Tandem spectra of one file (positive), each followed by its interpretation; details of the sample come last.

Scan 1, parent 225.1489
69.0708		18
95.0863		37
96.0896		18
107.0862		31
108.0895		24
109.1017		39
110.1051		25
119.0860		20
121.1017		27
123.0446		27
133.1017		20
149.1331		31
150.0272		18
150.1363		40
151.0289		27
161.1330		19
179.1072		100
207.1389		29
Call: Ion C13H21O3+, likely [M+H]+ of C13H20O3; structure open. Confidence 0.96. Eluted at 15.6 min.

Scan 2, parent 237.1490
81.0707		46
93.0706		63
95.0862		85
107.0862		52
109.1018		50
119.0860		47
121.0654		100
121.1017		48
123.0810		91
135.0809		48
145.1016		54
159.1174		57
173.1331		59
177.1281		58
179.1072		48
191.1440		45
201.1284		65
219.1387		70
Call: Fragments: 219.1387 C14H19O2+, 123.0810 C8H11O+, 121.0654 C8H9O+, 95.0862 C7H11+. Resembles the [M+H-2H2O]+ spectrum of Dihydroartemisinin (CC1CCC2C(C)C(O)OC3OC4(C)CCC1C32OO4, m/z 249.1485); the precursor differs by -C. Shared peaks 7, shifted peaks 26. Ion formula C14H21O3+. The formula is firmer than the structure. Eluted at 15.6 min.

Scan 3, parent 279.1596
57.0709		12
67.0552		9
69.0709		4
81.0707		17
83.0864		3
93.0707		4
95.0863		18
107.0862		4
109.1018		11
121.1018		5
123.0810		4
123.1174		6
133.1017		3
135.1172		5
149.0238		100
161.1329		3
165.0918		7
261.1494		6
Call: Fragments: 149.0238 C8H5O3+, 123.1174 C9H15+, 109.1018 C8H13+, 95.0863 C7H11+, 81.0707 C6H9+, 67.0552 C5H7+. [M+H]+ of C16H22O4. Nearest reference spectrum Dibutyl phthalate, CCCCOC(=O)c1ccccc1C(=O)OCCCC; the fit is partial, so an isomer is as likely. (Benzene and substituted derivatives). Eluted at 15.6 min.

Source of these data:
Species: Mus musculus
Acquired on: Q-Exactive
Study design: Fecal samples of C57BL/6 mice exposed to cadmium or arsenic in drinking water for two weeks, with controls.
Medium: drinking water
Strain: C57BL/6
Material: feces
Method: nanoLC Q-Exactive positive DDA
Time: 2 weeks exposure
Dataset: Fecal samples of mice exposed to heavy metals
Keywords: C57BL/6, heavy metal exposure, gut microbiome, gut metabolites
